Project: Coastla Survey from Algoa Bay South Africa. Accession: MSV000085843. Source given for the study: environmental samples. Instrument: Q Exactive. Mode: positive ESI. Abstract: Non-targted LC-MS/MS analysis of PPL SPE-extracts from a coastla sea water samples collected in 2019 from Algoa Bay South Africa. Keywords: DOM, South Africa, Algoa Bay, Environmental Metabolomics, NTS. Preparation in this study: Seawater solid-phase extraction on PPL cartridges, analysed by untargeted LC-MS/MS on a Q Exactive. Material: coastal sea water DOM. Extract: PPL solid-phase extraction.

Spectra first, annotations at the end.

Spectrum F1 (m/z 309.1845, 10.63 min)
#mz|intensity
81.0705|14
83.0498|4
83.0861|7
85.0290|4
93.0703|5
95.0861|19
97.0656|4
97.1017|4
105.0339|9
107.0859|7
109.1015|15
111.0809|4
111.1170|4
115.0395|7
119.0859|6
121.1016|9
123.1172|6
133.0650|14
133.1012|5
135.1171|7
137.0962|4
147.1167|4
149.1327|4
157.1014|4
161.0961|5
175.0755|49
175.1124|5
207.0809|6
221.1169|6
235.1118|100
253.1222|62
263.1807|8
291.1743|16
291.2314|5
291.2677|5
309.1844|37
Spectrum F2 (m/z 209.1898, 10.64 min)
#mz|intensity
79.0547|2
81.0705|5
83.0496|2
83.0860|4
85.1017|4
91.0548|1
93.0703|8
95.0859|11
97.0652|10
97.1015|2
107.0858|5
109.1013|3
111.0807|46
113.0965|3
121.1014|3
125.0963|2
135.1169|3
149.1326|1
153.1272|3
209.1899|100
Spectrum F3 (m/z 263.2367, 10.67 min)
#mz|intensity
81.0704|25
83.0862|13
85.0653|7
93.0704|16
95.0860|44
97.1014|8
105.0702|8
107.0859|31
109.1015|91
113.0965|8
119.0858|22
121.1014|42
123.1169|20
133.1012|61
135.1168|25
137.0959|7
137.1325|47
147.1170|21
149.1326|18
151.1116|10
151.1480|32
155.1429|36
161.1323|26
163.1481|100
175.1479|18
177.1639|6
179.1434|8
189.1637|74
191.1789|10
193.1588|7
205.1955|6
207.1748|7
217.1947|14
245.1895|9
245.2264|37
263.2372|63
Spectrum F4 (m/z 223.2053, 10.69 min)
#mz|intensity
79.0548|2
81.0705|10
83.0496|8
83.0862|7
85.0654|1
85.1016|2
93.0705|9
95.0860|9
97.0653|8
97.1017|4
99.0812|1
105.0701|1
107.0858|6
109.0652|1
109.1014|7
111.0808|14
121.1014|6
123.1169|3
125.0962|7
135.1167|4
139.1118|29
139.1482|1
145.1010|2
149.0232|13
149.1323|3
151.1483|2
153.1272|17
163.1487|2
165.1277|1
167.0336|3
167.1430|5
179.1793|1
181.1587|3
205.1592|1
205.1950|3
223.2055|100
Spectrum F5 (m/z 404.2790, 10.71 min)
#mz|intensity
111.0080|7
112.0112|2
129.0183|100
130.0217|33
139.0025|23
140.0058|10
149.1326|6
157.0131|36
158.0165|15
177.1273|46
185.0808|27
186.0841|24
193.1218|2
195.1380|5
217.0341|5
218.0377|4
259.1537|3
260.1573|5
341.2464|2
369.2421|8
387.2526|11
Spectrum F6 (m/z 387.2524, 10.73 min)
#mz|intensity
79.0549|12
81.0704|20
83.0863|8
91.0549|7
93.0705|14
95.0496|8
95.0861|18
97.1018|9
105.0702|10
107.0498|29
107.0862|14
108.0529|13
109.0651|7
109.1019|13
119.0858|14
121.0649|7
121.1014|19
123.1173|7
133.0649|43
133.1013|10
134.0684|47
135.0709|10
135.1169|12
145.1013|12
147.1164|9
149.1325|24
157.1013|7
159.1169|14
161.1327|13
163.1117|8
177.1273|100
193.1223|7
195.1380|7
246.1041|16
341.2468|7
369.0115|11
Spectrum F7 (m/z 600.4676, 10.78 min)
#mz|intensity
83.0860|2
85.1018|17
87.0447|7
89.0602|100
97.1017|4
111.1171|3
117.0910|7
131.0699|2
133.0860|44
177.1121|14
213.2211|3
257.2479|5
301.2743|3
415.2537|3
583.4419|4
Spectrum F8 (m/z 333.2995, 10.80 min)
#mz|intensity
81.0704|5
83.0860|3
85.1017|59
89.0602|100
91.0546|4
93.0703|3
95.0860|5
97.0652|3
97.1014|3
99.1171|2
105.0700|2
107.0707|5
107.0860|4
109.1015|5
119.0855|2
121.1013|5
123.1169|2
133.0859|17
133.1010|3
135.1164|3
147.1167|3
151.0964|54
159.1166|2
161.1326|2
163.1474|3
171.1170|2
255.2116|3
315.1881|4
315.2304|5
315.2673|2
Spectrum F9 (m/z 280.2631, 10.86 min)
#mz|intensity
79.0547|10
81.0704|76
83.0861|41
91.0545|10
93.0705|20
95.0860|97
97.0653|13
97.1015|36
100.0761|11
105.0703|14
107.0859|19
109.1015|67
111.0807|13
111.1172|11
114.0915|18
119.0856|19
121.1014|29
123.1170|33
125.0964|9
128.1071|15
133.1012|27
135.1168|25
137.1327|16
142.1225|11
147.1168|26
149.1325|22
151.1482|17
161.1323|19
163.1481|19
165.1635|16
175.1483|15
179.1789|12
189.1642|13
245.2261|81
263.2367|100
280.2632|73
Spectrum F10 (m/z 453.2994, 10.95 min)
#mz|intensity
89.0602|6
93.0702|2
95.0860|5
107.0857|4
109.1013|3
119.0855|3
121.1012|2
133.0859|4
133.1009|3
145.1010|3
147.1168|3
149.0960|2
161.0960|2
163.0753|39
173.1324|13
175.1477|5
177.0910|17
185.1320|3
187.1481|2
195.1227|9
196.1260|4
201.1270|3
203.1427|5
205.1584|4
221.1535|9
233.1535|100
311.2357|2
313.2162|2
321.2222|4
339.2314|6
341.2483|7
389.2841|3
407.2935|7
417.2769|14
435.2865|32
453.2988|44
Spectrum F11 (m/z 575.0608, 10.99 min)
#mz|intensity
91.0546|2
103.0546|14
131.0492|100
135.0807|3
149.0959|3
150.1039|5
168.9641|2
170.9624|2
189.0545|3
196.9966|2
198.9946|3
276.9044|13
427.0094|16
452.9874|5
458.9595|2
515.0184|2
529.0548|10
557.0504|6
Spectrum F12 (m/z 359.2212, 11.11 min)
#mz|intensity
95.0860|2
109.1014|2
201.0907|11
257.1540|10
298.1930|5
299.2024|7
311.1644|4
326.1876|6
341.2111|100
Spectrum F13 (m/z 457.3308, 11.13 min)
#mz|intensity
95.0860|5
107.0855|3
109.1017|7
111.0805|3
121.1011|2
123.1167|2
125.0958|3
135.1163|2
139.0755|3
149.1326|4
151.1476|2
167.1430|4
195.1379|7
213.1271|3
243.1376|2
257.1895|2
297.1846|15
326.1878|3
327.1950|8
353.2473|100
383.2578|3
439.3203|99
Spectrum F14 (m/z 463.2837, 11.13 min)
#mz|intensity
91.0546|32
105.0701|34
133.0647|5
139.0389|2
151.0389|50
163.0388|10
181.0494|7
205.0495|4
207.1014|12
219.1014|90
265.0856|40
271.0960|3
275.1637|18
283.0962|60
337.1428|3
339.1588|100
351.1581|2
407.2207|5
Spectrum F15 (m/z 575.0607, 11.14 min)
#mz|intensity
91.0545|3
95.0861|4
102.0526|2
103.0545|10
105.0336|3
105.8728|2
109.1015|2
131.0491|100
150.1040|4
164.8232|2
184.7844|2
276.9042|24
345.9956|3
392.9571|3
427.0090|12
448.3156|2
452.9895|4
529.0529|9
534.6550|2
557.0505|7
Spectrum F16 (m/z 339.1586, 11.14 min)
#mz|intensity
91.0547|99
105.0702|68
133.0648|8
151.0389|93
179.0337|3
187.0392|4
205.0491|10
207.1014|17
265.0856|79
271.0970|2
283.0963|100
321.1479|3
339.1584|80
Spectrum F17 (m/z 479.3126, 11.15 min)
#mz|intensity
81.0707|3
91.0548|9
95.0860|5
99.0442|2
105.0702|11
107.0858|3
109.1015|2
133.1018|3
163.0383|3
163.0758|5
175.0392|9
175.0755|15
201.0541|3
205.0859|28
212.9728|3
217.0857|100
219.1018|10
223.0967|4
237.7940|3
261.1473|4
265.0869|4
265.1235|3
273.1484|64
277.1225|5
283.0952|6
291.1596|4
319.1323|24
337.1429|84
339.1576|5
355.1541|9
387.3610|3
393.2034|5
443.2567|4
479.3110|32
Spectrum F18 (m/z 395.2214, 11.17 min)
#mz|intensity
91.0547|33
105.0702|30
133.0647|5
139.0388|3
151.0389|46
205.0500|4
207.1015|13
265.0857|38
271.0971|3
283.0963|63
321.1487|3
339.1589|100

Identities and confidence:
F1 (309.1845): Ion C21H25O2+, likely [M+H]+ of C21H24O2; structure open.
Peak assignments: 309.1844 = C21H25O2+ (precursor); 291.1743 = C21H23O+ (H2O lost); 263.1807 = C20H23+ (CH2O2 lost); 253.1222 = C17H17O2+ (C4H8 lost); 235.1118 = C17H15O+ (C4H10O lost); 207.0809 = C15H11O+; 175.1124 = C12H15O+; 175.0755 = C11H11O2+; 161.0961 = C11H13O+; 149.1327 = C11H17+; 147.1167 = C11H15+; 137.0962 = C9H13O+; 135.1171 = C10H15+; 133.1012 = C10H13+; 133.0650 = C9H9O+; 123.1172 = C9H15+; 121.1016 = C9H13+; 119.0859 = C9H11+; 109.1015 = C8H13+; 107.0859 = C8H11+; 105.0339 = C7H5O+; 97.0656 = C6H9O+; 95.0861 = C7H11+; 93.0703 = C7H9+; 85.0290 = C4H5O2+; 83.0861 = C6H11+; 83.0498 = C5H7O+; 81.0705 = C6H9+
F2 (209.1898): Composition C14H25O+; not identified further.
Peak assignments: 209.1899 = C14H25O+ (precursor); 153.1272 = C10H17O+ (C4H8 lost); 135.1169 = C10H15+ (C4H10O lost); 125.0963 = C8H13O+ (C6H12 lost); 121.1014 = C9H13+ (C5H12O lost); 113.0965 = C7H13O+ (C7H12 lost); 111.0807 = C7H11O+ (C7H14 lost); 109.1013 = C8H13+; 107.0858 = C8H11+; 97.1015 = C7H13+; 97.0652 = C6H9O+; 95.0859 = C7H11+; 93.0703 = C7H9+; 85.1017 = C6H13+; 83.0860 = C6H11+; 83.0496 = C5H7O+; 81.0705 = C6H9+; 79.0547 = C6H7+
F3 (263.2367): Composition C18H31O+; not identified further.
Peak assignments: 263.2372 = C18H31O+ (precursor); 245.2264 = C18H29+ (H2O lost); 217.1947 = C16H25+ (C2H6O lost); 207.1748 = C14H23O+ (C4H8 lost); 205.1955 = C15H25+ (C3H6O lost); 193.1588 = C13H21O+ (C5H10 lost); 191.1789 = C14H23+ (C4H8O lost); 189.1637 = C14H21+ (C4H10O lost); 179.1434 = C12H19O+ (C6H12 lost); 177.1639 = C13H21+ (C5H10O lost); 175.1479 = C13H19+ (C5H12O lost); 163.1481 = C12H19+; 161.1323 = C12H17+; 155.1429 = C10H19O+; 151.1480 = C11H19+; 151.1116 = C10H15O+; 149.1326 = C11H17+; 147.1170 = C11H15+; 137.1325 = C10H17+; 137.0959 = C9H13O+; 135.1168 = C10H15+; 133.1012 = C10H13+; 123.1169 = C9H15+; 121.1014 = C9H13+; 119.0858 = C9H11+; 113.0965 = C7H13O+; 109.1015 = C8H13+; 107.0859 = C8H11+; 105.0702 = C8H9+; 97.1014 = C7H13+; 95.0860 = C7H11+; 93.0704 = C7H9+; 85.0653 = C5H9O+; 83.0862 = C6H11+; 81.0704 = C6H9+
F4 (223.2053): Ion C15H27O+, likely [M+H]+ of C15H26O; structure open.
Peak assignments: 223.2055 = C15H27O+ (precursor); 205.1950 = C15H25+ (H2O lost); 181.1587 = C12H21O+ (C3H6 lost); 179.1793 = C13H23+ (C2H4O lost); 167.1430 = C11H19O+ (C4H8 lost); 165.1277 = C11H17O+ (C4H10 lost); 163.1487 = C12H19+ (C3H8O lost); 153.1272 = C10H17O+ (C5H10 lost); 151.1483 = C11H19+ (C4H8O lost); 149.1323 = C11H17+ (C4H10O lost); 139.1118 = C9H15O+ (C6H12 lost); 135.1167 = C10H15+ (C5H12O lost); 125.0962 = C8H13O+ (C7H14 lost); 123.1169 = C9H15+; 121.1014 = C9H13+; 111.0808 = C7H11O+; 109.1014 = C8H13+; 109.0652 = C7H9O+; 107.0858 = C8H11+; 105.0701 = C8H9+; 99.0812 = C6H11O+; 97.1017 = C7H13+; 97.0653 = C6H9O+; 95.0860 = C7H11+; 93.0705 = C7H9+; 85.1016 = C6H13+; 85.0654 = C5H9O+; 83.0862 = C6H11+; 83.0496 = C5H7O+; 81.0705 = C6H9+; 79.0548 = C6H7+
F5 (404.2790): Composition C24H38NO4+; not identified further. This ion alone may not settle the call.
Peak assignments: 387.2526 = C24H35O4+ (NH3 lost); 369.2421 = C24H33O3+ (H2O + NH3 lost); 195.1380 = C12H19O2+; 185.0808 = C9H13O4+; 177.1273 = C12H17O+; 149.1326 = C11H17+; 129.0183 = C5H5O4+; 111.0080 = C5H3O3+
F6 (387.2524): Composition C24H35O4+; not identified further.
Peak assignments: 195.1380 = C12H19O2+; 193.1223 = C12H17O2+; 177.1273 = C12H17O+; 163.1117 = C11H15O+; 161.1327 = C12H17+; 159.1169 = C12H15+; 157.1013 = C12H13+; 149.1325 = C11H17+; 147.1164 = C11H15+; 145.1013 = C11H13+; 135.1169 = C10H15+; 133.1013 = C10H13+; 133.0649 = C9H9O+; 123.1173 = C9H15+; 121.1014 = C9H13+; 121.0649 = C8H9O+; 119.0858 = C9H11+; 109.1019 = C8H13+; 109.0651 = C7H9O+; 107.0862 = C8H11+; 107.0498 = C7H7O+; 105.0702 = C8H9+; 97.1018 = C7H13+; 95.0861 = C7H11+; 95.0496 = C6H7O+; 93.0705 = C7H9+; 91.0549 = C7H7+; 83.0863 = C6H11+; 81.0704 = C6H9+; 79.0549 = C6H7+
Possible structures for C24H34O4 [M+H]+ (probability): Bufalin, CC12CCC(O)CC1CCC1C2CCC2(C)C(c3ccc(=O)oc3)CCC12O (12%); none of these (88%)
F7 (600.4676): Ion C30H66NO10+, likely [M+NH4]+ of C30H62O10; structure open. Likely class: Organooxygen compounds.
Peak assignments: 257.2479 = C16H33O2+; 177.1121 = C8H17O4+; 133.0860 = C6H13O3+; 117.0910 = C6H13O2+; 89.0602 = C4H9O2+; 87.0447 = C4H7O2+; 85.1018 = C6H13+
Possible structures for C30H62O10 [M+NH4]+ (probability): CCCCCCCCCCOCC(C)OCC(C)OCCOCCOCCOCCOCCOCCOCCO (51%); Polidocanol, CCCCCCCCCCCCOCCOCCOCCOCCOCCOCCOCCOCCOCCO (3%); none of these (46%)
F8 (333.2995): Composition C19H41O4+; not identified further. Likely class: Organooxygen compounds.
Peak assignments: 151.0964 = C6H15O4+; 121.1013 = C9H13+; 109.1015 = C8H13+; 107.0707 = C4H11O3+; 95.0860 = C7H11+; 85.1017 = C6H13+; 81.0704 = C6H9+
F9 (280.2631): Composition C18H34NO+; not identified further. Likely class: Fatty Acyls.
Peak assignments: 280.2632 = C18H34NO+ (precursor); 263.2367 = C18H31O+ (NH3 lost); 245.2261 = C18H29+ (H2O + NH3 lost); 179.1789 = C13H23+; 165.1635 = C12H21+; 163.1481 = C12H19+; 151.1482 = C11H19+; 149.1325 = C11H17+; 147.1168 = C11H15+; 142.1225 = C8H16NO+; 137.1327 = C10H17+; 135.1168 = C10H15+; 133.1012 = C10H13+; 128.1071 = C7H14NO+; 125.0964 = C8H13O+; 123.1170 = C9H15+; 121.1014 = C9H13+; 119.0856 = C9H11+; 114.0915 = C6H12NO+; 111.1172 = C8H15+; 111.0807 = C7H11O+; 109.1015 = C8H13+; 107.0859 = C8H11+; 105.0703 = C8H9+; 100.0761 = C5H10NO+; 97.1015 = C7H13+; 97.0653 = C6H9O+; 95.0860 = C7H11+; 93.0705 = C7H9+; 91.0545 = C7H7+; 83.0861 = C6H11+; 81.0704 = C6H9+; 79.0547 = C6H7+
F10 (453.2994): Composition C29H41O4+; not identified further.
Peak assignments: 453.2988 = C29H41O4+ (precursor); 341.2483 = C23H33O2+; 339.2314 = C23H31O2+; 233.1535 = C15H21O2+; 221.1535 = C14H21O2+; 205.1584 = C14H21O+; 203.1427 = C14H19O+; 177.0910 = C11H13O2+; 175.1477 = C13H19+; 173.1324 = C13H17+; 163.0753 = C10H11O2+; 95.0860 = C7H11+
F11 (575.0608): No confident match or formula.
F12 (359.2212): Composition C22H31O4+; not identified further. Likely class: Benzopyrans.
Peak assignments: 341.2111 = C22H29O3+ (H2O lost); 311.1644 = C20H23O3+ (C2H8O lost); 257.1540 = C17H21O2+; 201.0907 = C13H13O2+
F13 (457.3308): Composition C29H45O4+; not identified further.
Peak assignments: 439.3203 = C29H43O3+ (H2O lost); 353.2473 = C24H33O2+; 297.1846 = C20H25O2+; 195.1379 = C12H19O2+; 167.1430 = C11H19O+; 149.1326 = C11H17+; 109.1017 = C8H13+; 95.0860 = C7H11+
F14 (463.2837): Ion C30H39O4+, likely [M+H]+ of C30H38O4; structure open.
Peak assignments: 339.1588 = C21H23O4+; 283.0962 = C17H15O4+; 275.1637 = C17H23O3+; 265.0856 = C17H13O3+; 219.1014 = C13H15O3+; 207.1014 = C12H15O3+; 181.0494 = C9H9O4+; 163.0388 = C9H7O3+; 151.0389 = C8H7O3+; 133.0647 = C9H9O+; 105.0701 = C8H9+; 91.0546 = C7H7+
Possible structures for C30H38O4 [M+H]+ (probability): Helilupolone, CC(C)=CCC1=C(O)C(CC=C(C)C)(CC=C(C)C)C(=O)C(C(=O)CCc2ccccc2)=C1O (17%); none of these (83%)
F15 (575.0607): Unknown.
F16 (339.1586): Composition C21H23O4+; not identified further.
Peak assignments: 339.1584 = C21H23O4+ (precursor); 283.0963 = C17H15O4+ (C4H8 lost); 265.0856 = C17H13O3+ (C4H10O lost); 207.1014 = C12H15O3+; 205.0491 = C11H9O4+; 187.0392 = C11H7O3+; 151.0389 = C8H7O3+; 133.0648 = C9H9O+; 105.0702 = C8H9+; 91.0547 = C7H7+
F17 (479.3126): Composition C29H44NaO4+; not identified further. This ion alone may not settle the call.
Peak assignments: 479.3110 = C29H44NaO4+ (precursor); 393.2034 = C23H30NaO4+ (C6H14 lost); 339.1576 = C19H24NaO4+; 291.1596 = C17H23O4+; 283.0952 = C15H16NaO4+; 273.1484 = C17H21O3+; 261.1473 = C14H22NaO3+; 223.0967 = C12H15O4+; 219.1018 = C13H15O3+; 217.0857 = C13H13O3+; 205.0859 = C12H13O3+; 175.0755 = C11H11O2+; 175.0392 = C10H7O3+; 163.0758 = C10H11O2+; 105.0702 = C8H9+; 95.0860 = C7H11+; 91.0548 = C7H7+
F18 (395.2214): Composition C25H31O4+; not identified further. Likely class: Linear 1,3-diarylpropanoids.
Peak assignments: 339.1589 = C21H23O4+ (C4H8 lost); 283.0963 = C17H15O4+; 265.0857 = C17H13O3+; 207.1015 = C12H15O3+; 205.0500 = C11H9O4+; 151.0389 = C8H7O3+; 133.0647 = C9H9O+; 105.0702 = C8H9+; 91.0547 = C7H7+
